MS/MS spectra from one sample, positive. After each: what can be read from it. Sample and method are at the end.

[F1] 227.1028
90.977 / 3
96.081 / 6 (C6H10N+)
114.055 / 3
124.076 / 31 (C7H10NO+)
137.071 / 17 (C7H9N2O+)
138.079 / 100 (C7H10N2O+•)
139.087 / 22 (C7H11N2O+)
142.050 / 14 (C6H8NO3+)
149.071 / 29 (C8H9N2O+)
167.082 / 7 (C8H11N2O2+)
181.097 / 10 (C9H13N2O2+)
209.092 / 3
227.103 / 98 (precursor)
Annotation: Ion formula C10H15N2O4+; adduct and structure open. Estimated probability 1.00. It comes off at 4.9 min.

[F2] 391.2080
86.097 / 13 (C5H12N+)
116.071 / 19 (C5H10NO2+)
149.024 / 28 (C8H5O3+)
164.107 / 20 (C10H14NO+)
194.081 / 9 (C10H12NO3+)
212.129 / 12 (C11H18NO3+)
229.155 / 15 (C11H21N2O3+)
230.139 / 74 (C11H20NO4+)
242.102 / 9 (C11H16NO5+)
307.165 / 100 (C16H23N2O4+)
337.174 / 8
355.187 / 82 (C17H27N2O6+)
373.198 / 19 (C17H29N2O7+)
391.206 / 11 (precursor)
Annotation: Ion C17H31N2O8+, likely [M+H]+ of C17H30N2O8; structure open. Estimated probability 0.99. It comes off at 4.9 min.
Structure candidates for C17H30N2O8 [M+H]+, most likely first: CC(C)CC(NCC(=O)C(O)C(O)C(O)CO)C(=O)N1CCCC1C(=O)O (in silico), p=0.15; none of these, p=0.85

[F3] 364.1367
82.097 / 2
143.031 / 13 (C4H8NaO4+)
178.049 / 2
202.084 / 15 (C10H13NNaO2+)
210.068 / 2
218.049 / 2
244.095 / 45 (C12H15NNaO3+)
262.113 / 2
274.104 / 4
328.116 / 3
364.137 / 100 (precursor)
Annotation: Ion C16H23NNaO7+, likely [M+Na]+ of C16H23NO7; structure open. Estimated probability 0.95. It comes off at 5.0 min.
Structure candidates for C16H23NO7 [M+Na]+, most likely first: COc1cc(C=CCNC(C=O)C(O)C(O)C(O)CO)ccc1O, p=0.30; COC(=O)C(Cc1ccccc1)NC(C=O)C(O)C(O)C(O)CO (in silico), p=0.09; none of these, p=0.61

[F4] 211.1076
85.052 / 2
112.868 / 2
123.160 / 2
135.092 / 3 (C8H11N2+)
147.092 / 12 (C9H11N2+)
151.075 / 7 (C9H11O2+)
151.086 / 2 (C8H11N2O+)
163.087 / 9 (C9H11N2O+)
165.102 / 9 (C9H13N2O+)
175.087 / 18 (C10H11N2O+)
181.097 / 37 (C9H13N2O2+)
193.097 / 39 (C10H13N2O2+)
211.108 / 100 (precursor)
Annotation: Ion formula C10H15N2O3+; adduct and structure open. Estimated probability 1.00. It comes off at 5.0 min.

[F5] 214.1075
84.045 / 9 (C4H6NO+)
85.029 / 8 (C4H5O2+)
102.055 / 51 (C4H8NO2+)
126.091 / 16 (C7H12NO+)
128.107 / 13 (C7H14NO+)
130.050 / 79 (C5H8NO3+)
130.123 / 34 (C7H16NO+)
141.000 / 9
144.066 / 18 (C6H10NO3+)
146.045 / 61 (C5H8NO4+)
158.045 / 54 (C6H8NO4+)
158.118 / 25 (C8H16NO2+)
186.113 / 100 (C9H16NO3+)
214.108 / 38 (precursor)
Annotation: Ion formula C10H16NO4+; adduct and structure open. Estimated probability 0.99. It comes off at 5.0 min.

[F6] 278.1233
102.055 / 4
130.050 / 12 (C5H8NO3+)
146.045 / 19 (C5H8NO4+)
158.045 / 23 (C6H8NO4+)
186.112 / 24 (C9H16NO3+)
214.107 / 100 (C10H16NO4+)
260.113 / 6 (C11H18NO6+)
Annotation: Ion C11H20NO7+, likely [M+H]+ of C11H19NO7; structure open. Estimated probability 1.00. It comes off at 5.0 min.
Structure candidates for C11H19NO7 [M+H]+, most likely first: CC(C)CC(NC(C(=O)O)C(O)CC(=O)O)C(=O)O (in silico), p=0.13; CC(C)CC(NC(CC(O)C(=O)O)C(=O)O)C(=O)O (in silico), p=0.06; none of these, p=0.81

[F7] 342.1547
91.054 / 4 (C7H7+)
97.029 / 16 (C5H5O2+)
120.081 / 36 (C8H10N+)
121.065 / 3
127.039 / 5 (C6H7O3+)
132.081 / 11 (C9H10N+)
180.102 / 22 (C10H14NO2+)
192.103 / 4 (C11H14NO2+)
246.112 / 7 (C14H16NO3+)
258.111 / 20 (C12H18O6+•)
301.110 / 4
306.133 / 100 (C16H20NO5+)
324.109 / 5
324.144 / 69 (C16H22NO6+)
Annotation: Ion C16H24NO7+, likely [M+H]+ of C16H23NO7; structure open. Estimated probability 0.97. It comes off at 5.0 min.
Structure candidates for C16H23NO7 [M+H]+, most likely first: COC(=O)C(Cc1ccccc1)NCC(=O)C(O)C(O)C(O)CO, p=0.20; COC(=O)C(Cc1ccccc1)NCC1(O)OC(CO)C(O)C1O (in silico), p=0.06; none of these, p=0.74

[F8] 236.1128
101.060 / 11 (C5H9O2+)
105.070 / 3
117.055 / 6 (C5H9O3+)
159.065 / 100 (C7H11O4+)
190.087 / 5
201.112 / 18
Annotation: Ion C9H18NO6+, likely [M+NH4]+ of C9H14O6; structure open. Estimated probability 0.95. It comes off at 5.0 min.
Structure candidates for C9H14O6 [M+NH4]+, most likely first: triacetin, CC(=O)OCC(COC(C)=O)OC(C)=O, p=0.23; 1,1-diacetyloxypropan-2-yl acetate, CC(=O)OC(C)C(OC(C)=O)OC(C)=O, p=0.09; 6-(acetyloxymethoxy)-6-oxohexanoic acid, CC(=O)OCOC(=O)CCCCC(=O)O, p=0.09; 3,3-diacetyloxypropyl acetate, CC(=O)OCCC(OC(C)=O)OC(C)=O, p=0.05; none of these, p=0.54

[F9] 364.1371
103.096 / 2
137.087 / 2
143.031 / 14 (C4H8NaO4+)
202.085 / 14 (C10H13NNaO2+)
202.100 / 2
244.095 / 48 (C12H15NNaO3+)
274.105 / 4 (C13H17NNaO4+)
341.106 / 3
364.137 / 100 (precursor)
Annotation: Ion C16H23NNaO7+, likely [M+Na]+ of C16H23NO7; structure open. Estimated probability 0.95. It comes off at 5.1 min.
Structure candidates for C16H23NO7 [M+Na]+, most likely first: COc1cc(C=CCNC(C=O)C(O)C(O)C(O)CO)ccc1O, p=0.30; COC(=O)C(Cc1ccccc1)NC(C=O)C(O)C(O)C(O)CO (in silico), p=0.09; none of these, p=0.61

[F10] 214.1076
84.045 / 10 (C4H6NO+)
102.055 / 46 (C4H8NO2+)
118.050 / 10 (C4H8NO3+)
126.091 / 15 (C7H12NO+)
128.107 / 13 (C7H14NO+)
130.050 / 75 (C5H8NO3+)
130.123 / 37 (C7H16NO+)
141.000 / 15
144.066 / 19 (C6H10NO3+)
146.045 / 63 (C5H8NO4+)
158.045 / 55 (C6H8NO4+)
158.118 / 20 (C8H16NO2+)
186.113 / 100 (C9H16NO3+)
214.107 / 32 (precursor)
Annotation: Ion formula C10H16NO4+; adduct and structure open. Estimated probability 0.99. It comes off at 5.1 min.

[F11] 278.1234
102.055 / 4 (C4H8NO2+)
130.050 / 10 (C5H8NO3+)
146.045 / 20 (C5H8NO4+)
158.045 / 20 (C6H8NO4+)
186.112 / 21 (C9H16NO3+)
196.097 / 4
214.107 / 100 (C10H16NO4+)
242.103 / 4 (C11H16NO5+)
260.113 / 6 (C11H18NO6+)
Annotation: Ion C11H20NO7+, likely [M+H]+ of C11H19NO7; structure open. Class: Carboxylic acids and derivatives. Estimated probability 1.00. It comes off at 5.1 min.
Structure candidates for C11H19NO7 [M+H]+, most likely first: CC(C)CC(NC(C(=O)O)C(O)CC(=O)O)C(=O)O (in silico), p=0.13; CC(C)CC(NC(CC(O)C(=O)O)C(=O)O)C(=O)O (in silico), p=0.06; none of these, p=0.81

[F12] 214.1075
102.055 / 37 (C4H8NO2+)
118.050 / 14 (C4H8NO3+)
126.091 / 18 (C7H12NO+)
130.050 / 59 (C5H8NO3+)
130.123 / 34 (C7H16NO+)
141.001 / 21
144.065 / 15 (C6H10NO3+)
146.045 / 44 (C5H8NO4+)
158.027 / 14
158.045 / 35 (C6H8NO4+)
158.118 / 24 (C8H16NO2+)
170.081 / 13 (C8H12NO3+)
186.113 / 100 (C9H16NO3+)
214.107 / 37 (precursor)
Annotation: Ion formula C10H16NO4+; adduct and structure open. Estimated probability 0.99. It comes off at 5.2 min.

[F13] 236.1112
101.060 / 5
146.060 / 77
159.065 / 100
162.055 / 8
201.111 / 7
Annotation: No annotation. It comes off at 5.2 min.

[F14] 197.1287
81.034 / 8 (C5H5O+)
84.045 / 100 (C4H6NO+)
86.096 / 68 (C5H12N+)
97.029 / 24 (C5H5O2+)
125.024 / 76
129.066 / 61 (C5H9N2O2+)
137.071 / 63 (C7H9N2O+)
138.079 / 37 (C7H10N2O+•)
143.034 / 9
151.076 / 7 (C9H11O2+)
151.087 / 40 (C8H11N2O+)
155.975 / 8
169.134 / 26 (C9H17N2O+)
197.129 / 90 (precursor)
Annotation: Ion formula C10H17N2O2+; adduct and structure open. Estimated probability 0.94. It comes off at 5.2 min.
Structure candidates, most likely first: 4-amino-5-(cyclopentylamino)-5-oxopentanoic acid, NC(CCC(=O)O)C(=O)NC1CCCC1 as [M+H-H2O]+, p=0.30; Fasoracetam, O=C1CCC(C(=O)N2CCCCC2)N1 as [M+H]+, p=0.25; N-cyclopentyl-5-oxopyrrolidine-2-carboxamide, O=C1CCC(C(=O)NC2CCCC2)N1 as [M+H]+, p=0.08; none of these, p=0.37

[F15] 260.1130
86.097 / 3
102.055 / 9 (C4H8NO2+)
112.112 / 4 (C7H14N+)
130.050 / 20 (C5H8NO3+)
130.123 / 4 (C7H16NO+)
144.065 / 4 (C6H10NO3+)
146.045 / 24 (C5H8NO4+)
158.045 / 29 (C6H8NO4+)
158.118 / 7 (C8H16NO2+)
186.113 / 49 (C9H16NO3+)
196.097 / 9 (C10H14NO3+)
214.108 / 100 (C10H16NO4+)
242.102 / 4
260.112 / 3 (precursor)
Annotation: Ion formula C11H18NO6+; adduct and structure open. Class: Carboxylic acids and derivatives. Estimated probability 1.00. It comes off at 5.2 min.

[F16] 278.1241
102.055 / 14 (C4H8NO2+)
112.112 / 10 (C7H14N+)
130.050 / 10 (C5H8NO3+)
130.123 / 3
146.045 / 17 (C5H8NO4+)
158.045 / 19 (C6H8NO4+)
158.118 / 10 (C8H16NO2+)
186.113 / 25 (C9H16NO3+)
196.097 / 21 (C10H14NO3+)
214.107 / 100 (C10H16NO4+)
242.103 / 13 (C11H16NO5+)
260.113 / 10 (C11H18NO6+)
Annotation: Ion C11H20NO7+, likely [M+H]+ of C11H19NO7; structure open. Class: Carboxylic acids and derivatives. Estimated probability 1.00. It comes off at 5.2 min.
Structure candidates for C11H19NO7 [M+H]+, most likely first: CC(C)CC(NC(C(=O)O)C(O)CC(=O)O)C(=O)O (in silico), p=0.13; CC(C)CC(NC(CC(O)C(=O)O)C(=O)O)C(=O)O (in silico), p=0.06; none of these, p=0.81

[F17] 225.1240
84.044 / 20 (C4H6NO+)
86.097 / 32 (C5H12N+)
96.044 / 4 (C5H6NO+)
101.950 / 7
111.056 / 12 (C5H7N2O+)
121.065 / 4 (C8H9O+)
123.055 / 9 (C6H7N2O+)
129.066 / 7 (C5H9N2O2+)
155.082 / 8 (C7H11N2O2+)
160.987 / 4
179.118 / 87 (C10H15N2O+)
180.102 / 6 (C10H14NO2+)
197.129 / 16 (C10H17N2O2+)
225.124 / 100 (precursor)
Annotation: Ion formula C11H17N2O3+; adduct and structure open. Class: Carboxylic acids and derivatives. Estimated probability 1.00. It comes off at 5.2 min.

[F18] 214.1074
102.055 / 49 (C4H8NO2+)
126.091 / 20 (C7H12NO+)
130.050 / 57 (C5H8NO3+)
130.123 / 28 (C7H16NO+)
141.001 / 20
144.066 / 16 (C6H10NO3+)
146.045 / 36 (C5H8NO4+)
149.941 / 13
158.045 / 28 (C6H8NO4+)
158.118 / 25 (C8H16NO2+)
169.097 / 14
170.081 / 18 (C8H12NO3+)
186.112 / 100 (C9H16NO3+)
214.108 / 26 (precursor)
Annotation: Ion formula C10H16NO4+; adduct and structure open. Estimated probability 0.99. It comes off at 5.2 min.

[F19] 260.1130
102.055 / 13 (C4H8NO2+)
112.112 / 8 (C7H14N+)
126.091 / 3
130.050 / 20 (C5H8NO3+)
130.123 / 4 (C7H16NO+)
144.065 / 5 (C6H10NO3+)
146.045 / 23 (C5H8NO4+)
158.045 / 25 (C6H8NO4+)
158.118 / 11 (C8H16NO2+)
186.112 / 56 (C9H16NO3+)
196.097 / 18 (C10H14NO3+)
214.107 / 100 (C10H16NO4+)
242.102 / 4
242.129 / 5
Annotation: Ion formula C11H18NO6+; adduct and structure open. Class: Carboxylic acids and derivatives. Estimated probability 1.00. It comes off at 5.3 min.

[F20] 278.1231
102.055 / 31 (C4H8NO2+)
112.112 / 26 (C7H14N+)
128.034 / 5 (C5H6NO3+)
130.050 / 9 (C5H8NO3+)
146.045 / 16 (C5H8NO4+)
158.045 / 15 (C6H8NO4+)
158.118 / 24 (C8H16NO2+)
186.113 / 31 (C9H16NO3+)
196.097 / 50 (C10H14NO3+)
214.107 / 100 (C10H16NO4+)
232.118 / 6 (C10H18NO5+)
242.102 / 29 (C11H16NO5+)
260.113 / 19 (C11H18NO6+)
Annotation: Ion C11H20NO7+, likely [M+H]+ of C11H19NO7; structure open. Class: Carboxylic acids and derivatives. Estimated probability 0.97. It comes off at 5.3 min.
Structure candidates for C11H19NO7 [M+H]+, most likely first: CC(C)CC(NC(C(=O)O)C(O)CC(=O)O)C(=O)O (in silico), p=0.13; CC(C)CC(NC(CC(O)C(=O)O)C(=O)O)C(=O)O (in silico), p=0.06; none of these, p=0.81

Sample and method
Species: Fusarium culmorum and Serratia plymuthica
Instrument: Q-Exactive
Preparation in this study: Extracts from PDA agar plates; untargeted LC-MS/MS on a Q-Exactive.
Sample metadata: treatment: co-culture interaction zone; medium: PDA agar
Dataset: Fusarium - Serratia Interaction
